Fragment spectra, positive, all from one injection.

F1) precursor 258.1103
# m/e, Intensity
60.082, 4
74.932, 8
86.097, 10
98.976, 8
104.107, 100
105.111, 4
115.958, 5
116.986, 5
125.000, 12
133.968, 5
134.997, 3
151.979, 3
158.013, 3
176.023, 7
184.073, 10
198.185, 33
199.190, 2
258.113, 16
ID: The ion is C8H21NO6P+. tR 96 s.
Fragment ions: 86.097: C5H12N+ (C3H9O6P lost); 104.107: C5H14NO+ (C3H7O5P lost); 125.000: C2H6O4P+ (C6H15NO2 lost); 184.073: C5H15NO4P+ (C3H6O2 lost); 258.113: C8H21NO6P+ (precursor)

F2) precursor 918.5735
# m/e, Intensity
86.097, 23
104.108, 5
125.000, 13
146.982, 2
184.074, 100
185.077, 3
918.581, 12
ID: No annotation. tR 734 s.

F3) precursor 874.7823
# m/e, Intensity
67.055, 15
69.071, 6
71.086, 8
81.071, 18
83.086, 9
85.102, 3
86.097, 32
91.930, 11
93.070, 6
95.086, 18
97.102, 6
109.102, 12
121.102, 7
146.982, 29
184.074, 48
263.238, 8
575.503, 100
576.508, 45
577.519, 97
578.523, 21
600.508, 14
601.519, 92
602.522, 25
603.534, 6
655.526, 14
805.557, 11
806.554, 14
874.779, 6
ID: The ion is best explained as C55H104NO6+. tR 743 s.
Fragment ions: 67.055: C5H7+; 69.071: C5H9+; 71.086: C5H11+; 81.071: C6H9+; 83.086: C6H11+; 86.097: C5H12N+; 93.070: C7H9+; 95.086: C7H11+; 97.102: C7H13+; 109.102: C8H13+; 121.102: C9H13+; 263.238: C18H31O+; 575.503: C37H67O4+; 577.519: C37H69O4+; 601.519: C39H69O4+; 603.534: C39H71O4+; 874.779: C55H104NO6+ (precursor)

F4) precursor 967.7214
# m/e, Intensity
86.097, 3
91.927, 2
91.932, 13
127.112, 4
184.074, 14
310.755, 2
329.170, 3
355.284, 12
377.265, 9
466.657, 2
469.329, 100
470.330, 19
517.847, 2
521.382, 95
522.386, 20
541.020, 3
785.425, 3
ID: Unknown. tR 632 s.

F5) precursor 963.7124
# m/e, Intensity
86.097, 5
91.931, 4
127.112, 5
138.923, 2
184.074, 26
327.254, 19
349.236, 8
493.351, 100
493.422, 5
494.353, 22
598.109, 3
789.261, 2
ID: The ion is C54H100NaO12+. Likely class: Glycerolipids. tR 508 s.
Fragment ions: 127.112: C8H15O+; 349.236: C19H34NaO4+; 493.422: C29H58NaO4+

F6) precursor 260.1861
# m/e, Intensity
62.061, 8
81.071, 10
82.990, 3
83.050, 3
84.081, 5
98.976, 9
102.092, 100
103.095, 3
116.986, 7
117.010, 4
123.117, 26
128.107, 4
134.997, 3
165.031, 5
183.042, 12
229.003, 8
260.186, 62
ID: The ion is C13H26NO4+. tR 103 s.
Fragment ions: 62.061: C2H8NO+ (C11H18O3 lost); 81.071: C6H9+ (C7H17NO4 lost); 84.081: C5H10N+ (C8H16O4 lost); 102.092: C5H12NO+ (C8H14O3 lost); 123.117: C9H15+ (C4H11NO4 lost); 128.107: C7H14NO+ (C6H12O3 lost); 260.186: C13H26NO4+ (precursor)

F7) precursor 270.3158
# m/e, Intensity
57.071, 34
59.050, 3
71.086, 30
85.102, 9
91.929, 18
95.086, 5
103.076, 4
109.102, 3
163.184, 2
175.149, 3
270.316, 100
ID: The ion is C18H40N+. tR 318 s.
Fragment ions: 57.071: C4H9+; 71.086: C5H11+ (C13H29N lost); 85.102: C6H13+ (C12H27N lost); 270.316: C18H40N+ (precursor)

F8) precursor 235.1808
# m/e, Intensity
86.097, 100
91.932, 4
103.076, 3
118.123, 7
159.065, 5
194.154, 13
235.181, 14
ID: C14H23N2O+; most likely C14H22N2O as [M+H]+. No structure assigned. tR 117 s.
Fragment ions: 86.097: C5H12N+ (C9H11NO lost); 118.123: C6H16NO+ (C8H7N lost); 194.154: C12H20NO+ (C2H3N lost); 235.181: C14H23N2O+ (precursor)

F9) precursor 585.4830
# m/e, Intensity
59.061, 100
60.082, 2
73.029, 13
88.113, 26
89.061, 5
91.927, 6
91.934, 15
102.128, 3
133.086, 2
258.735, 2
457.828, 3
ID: The ion is C33H65N2O6+. This ion alone may not settle the call. tR 745 s.
Fragment ions: 59.061: C2H7N2+; 73.029: C3H5O2+; 88.113: C5H14N+

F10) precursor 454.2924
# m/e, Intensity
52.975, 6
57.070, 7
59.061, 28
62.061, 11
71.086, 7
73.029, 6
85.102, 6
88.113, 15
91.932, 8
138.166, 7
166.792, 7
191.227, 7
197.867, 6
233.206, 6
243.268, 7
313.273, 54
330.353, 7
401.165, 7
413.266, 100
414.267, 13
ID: The ion is C21H45NO7P+. tR 247 s.
Fragment ions: 57.070: C4H9+; 62.061: C2H8NO+; 71.086: C5H11+; 73.029: C3H5O2+; 85.102: C6H13+; 88.113: C5H14N+; 243.268: C16H35O+; 313.273: C19H37O3+ (C2H8NO4P lost); 413.266: C19H42O7P+ (C2H3N lost)

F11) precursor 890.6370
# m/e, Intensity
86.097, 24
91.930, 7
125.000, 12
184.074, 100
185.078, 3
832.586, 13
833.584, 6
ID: Not annotated. tR 727 s.

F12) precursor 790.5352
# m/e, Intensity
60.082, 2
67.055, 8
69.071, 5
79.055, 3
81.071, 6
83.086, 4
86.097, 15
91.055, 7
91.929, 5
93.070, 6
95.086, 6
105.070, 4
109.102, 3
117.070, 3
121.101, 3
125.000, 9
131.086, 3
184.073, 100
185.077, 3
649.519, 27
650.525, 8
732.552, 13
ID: The ion is C45H77NO8P+. Likely class: Glycerophospholipids. tR 741 s.
Fragment ions: 67.055: C5H7+; 69.071: C5H9+; 81.071: C6H9+; 86.097: C5H12N+; 91.055: C7H7+; 93.070: C7H9+; 95.086: C7H11+; 125.000: C2H6O4P+; 184.073: C5H15NO4P+

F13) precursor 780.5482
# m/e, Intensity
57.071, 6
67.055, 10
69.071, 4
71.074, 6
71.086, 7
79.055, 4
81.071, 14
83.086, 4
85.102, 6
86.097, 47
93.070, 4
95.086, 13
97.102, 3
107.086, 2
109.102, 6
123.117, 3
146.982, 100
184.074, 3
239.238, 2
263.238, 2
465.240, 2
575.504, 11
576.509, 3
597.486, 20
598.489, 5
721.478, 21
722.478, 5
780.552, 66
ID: The ion is C42H80NNaO8P+. tR 749 s.
Fragment ions: 57.071: C4H9+; 67.055: C5H7+; 69.071: C5H9+; 71.086: C5H11+; 79.055: C6H7+; 81.071: C6H9+; 85.102: C6H13+; 86.097: C5H12N+; 95.086: C7H11+; 109.102: C8H13+; 146.982: C2H5NaO4P+; 721.478: C39H71NaO8P+ (C3H9N lost); 722.478: C38H70NNaO8P+ (C4H10 lost); 780.552: C42H80NNaO8P+ (precursor)

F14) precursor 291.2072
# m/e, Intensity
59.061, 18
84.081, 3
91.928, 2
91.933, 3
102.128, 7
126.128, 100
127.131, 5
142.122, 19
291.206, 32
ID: C17H27N2O2+; most likely C17H26N2O2 as [M+H]+. No structure assigned. tR 106 s.
Fragment ions: 59.061: C2H7N2+; 102.128: C6H16N+ (C11H11NO2 lost); 126.128: C8H16N+ (C9H11NO2 lost); 142.122: C8H16NO+ (C9H11NO lost); 291.206: C17H27N2O2+ (precursor)

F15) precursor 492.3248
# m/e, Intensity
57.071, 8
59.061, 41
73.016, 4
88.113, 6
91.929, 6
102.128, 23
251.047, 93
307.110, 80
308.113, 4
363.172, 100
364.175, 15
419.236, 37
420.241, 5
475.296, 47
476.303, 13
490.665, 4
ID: The ion is C28H47NO4P+. tR 209 s.
Fragment ions: 57.071: C4H9+; 251.047: C12H12O4P+; 307.110: C16H20O4P+ (C12H27N lost); 363.172: C20H28O4P+ (C8H19N lost); 419.236: C24H36O4P+ (C4H11N lost); 475.296: C28H44O4P+ (NH3 lost)

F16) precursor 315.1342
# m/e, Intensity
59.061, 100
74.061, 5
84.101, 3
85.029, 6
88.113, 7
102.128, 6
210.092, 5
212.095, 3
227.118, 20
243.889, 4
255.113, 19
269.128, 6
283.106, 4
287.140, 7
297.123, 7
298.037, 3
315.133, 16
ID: Tentative composition C17H19N2O4+. tR 112 s.
Structure candidates for C17H18N2O4 [M+H]+, most likely first: 6% C=CC1=C(C)C(=O)NC1=Cc1[nH]c(C=O)c(CCC(=O)O)c1C; 5% DMCM, CCc1c(C(=O)OC)ncc2[nH]c3cc(OC)c(OC)cc3c12; 4% C=CC1=C(C)C(=Cc2[nH]c(C=O)c(CCC(=O)O)c2C)NC1=O; 85% something else
Fragment ions: 59.061: C2H7N2+; 74.061: C3H8NO+; 85.029: C4H5O2+; 210.092: C14H12NO+ (C3H7NO3 lost); 227.118: C14H15N2O+ (C3H4O3 lost); 255.113: C15H15N2O2+ (C2H4O2 lost); 269.128: C16H17N2O2+ (CH2O2 lost); 287.140: C16H19N2O3+ (CO lost); 297.123: C17H17N2O3+ (H2O lost); 315.133: C17H19N2O4+ (precursor)

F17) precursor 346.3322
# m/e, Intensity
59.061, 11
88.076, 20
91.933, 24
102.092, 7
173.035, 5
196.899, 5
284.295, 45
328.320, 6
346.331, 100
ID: The ion is C20H44NO3+. tR 173 s.
Structure candidates for C20H43NO3 [M+H]+, most likely first: 53% 2-[2-(2-hydroxyethoxy)ethyl-tetradecylamino]ethanol, CCCCCCCCCCCCCCN(CCO)CCOCCO; 47% something else
Fragment ions: 88.076: C4H10NO+; 102.092: C5H12NO+; 284.295: C18H38NO+ (C2H6O2 lost); 346.331: C20H44NO3+ (precursor)

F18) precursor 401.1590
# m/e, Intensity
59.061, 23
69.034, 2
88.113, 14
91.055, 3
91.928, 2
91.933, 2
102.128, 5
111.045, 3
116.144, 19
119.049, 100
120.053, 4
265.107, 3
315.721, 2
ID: C22H25O7+; most likely C22H24O7 as [M+H]+. No structure assigned. tR 117 s.
Structure candidates for C22H24O7 [M+H]+, most likely first: 28% Cc1ccc(C(=O)OCC2OC(O)C(C)(O)C2OC(=O)c2ccc(C)cc2)cc1; 72% something else
Fragment ions: 119.049: C8H7O+

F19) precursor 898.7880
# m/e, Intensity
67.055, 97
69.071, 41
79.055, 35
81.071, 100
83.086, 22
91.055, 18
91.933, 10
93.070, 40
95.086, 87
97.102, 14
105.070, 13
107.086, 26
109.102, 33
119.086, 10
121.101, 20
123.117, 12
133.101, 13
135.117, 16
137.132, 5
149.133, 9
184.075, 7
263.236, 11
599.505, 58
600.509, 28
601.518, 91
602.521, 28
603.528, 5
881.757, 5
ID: The ion is C57H104NO6+. tR 338 s.
Fragment ions: 67.055: C5H7+; 69.071: C5H9+; 79.055: C6H7+; 81.071: C6H9+; 83.086: C6H11+; 91.055: C7H7+; 93.070: C7H9+; 95.086: C7H11+; 97.102: C7H13+; 105.070: C8H9+; 107.086: C8H11+; 109.102: C8H13+; 119.086: C9H11+; 121.101: C9H13+; 123.117: C9H15+; 133.101: C10H13+; 135.117: C10H15+; 137.132: C10H17+; 149.133: C11H17+; 599.505: C39H67O4+; 601.518: C39H69O4+; 881.757: C57H101O6+ (NH3 lost)

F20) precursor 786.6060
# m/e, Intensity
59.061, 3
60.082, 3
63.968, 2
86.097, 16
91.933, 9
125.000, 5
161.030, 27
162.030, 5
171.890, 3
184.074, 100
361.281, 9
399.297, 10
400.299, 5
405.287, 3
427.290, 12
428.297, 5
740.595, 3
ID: The ion is C44H85NO8P+. tR 401 s.
Fragment ions: 86.097: C5H12N+; 125.000: C2H6O4P+; 184.074: C5H15NO4P+

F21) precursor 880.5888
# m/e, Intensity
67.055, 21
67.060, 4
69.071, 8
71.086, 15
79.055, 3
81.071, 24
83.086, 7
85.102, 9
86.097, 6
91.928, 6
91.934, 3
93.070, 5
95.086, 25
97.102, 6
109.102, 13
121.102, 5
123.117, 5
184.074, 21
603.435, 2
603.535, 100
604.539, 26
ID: The ion is C45H87NO13P+. tR 735 s.
Fragment ions: 67.055: C5H7+; 69.071: C5H9+; 71.086: C5H11+; 81.071: C6H9+; 83.086: C6H11+; 85.102: C6H13+; 93.070: C7H9+; 95.086: C7H11+; 97.102: C7H13+; 109.102: C8H13+; 121.102: C9H13+; 123.117: C9H15+; 184.074: C5H15NO4P+; 603.535: C39H71O4+

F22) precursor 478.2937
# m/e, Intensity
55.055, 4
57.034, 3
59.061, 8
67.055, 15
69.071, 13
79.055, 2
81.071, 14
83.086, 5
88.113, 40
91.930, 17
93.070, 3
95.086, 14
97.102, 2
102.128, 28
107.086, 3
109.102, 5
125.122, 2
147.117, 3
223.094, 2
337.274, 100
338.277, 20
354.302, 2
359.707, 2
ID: lysophosphatidylethanolamine; LPE 18:2; C23H44NO7P; [M+H]+. Double-bond position and branching are not determined. tR 193 s.
Fragment ions: 67.055: C5H7+; 69.071: C5H9+; 81.071: C6H9+; 83.086: C6H11+; 88.113: C5H14N+; 95.086: C7H11+; 102.128: C6H16N+; 109.102: C8H13+; 337.274: C21H37O3+ (C2H8NO4P lost)

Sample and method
Sample origin: Homo sapiens
MS platform: Q-Exactive
Preparation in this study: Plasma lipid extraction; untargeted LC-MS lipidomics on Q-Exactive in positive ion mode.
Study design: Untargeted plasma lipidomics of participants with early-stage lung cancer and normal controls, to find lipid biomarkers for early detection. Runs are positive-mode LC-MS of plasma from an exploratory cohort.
Method: positive mode LC-MS, Q-Exactive
Clinical group: early-stage lung cancer
Material: plasma
Dataset: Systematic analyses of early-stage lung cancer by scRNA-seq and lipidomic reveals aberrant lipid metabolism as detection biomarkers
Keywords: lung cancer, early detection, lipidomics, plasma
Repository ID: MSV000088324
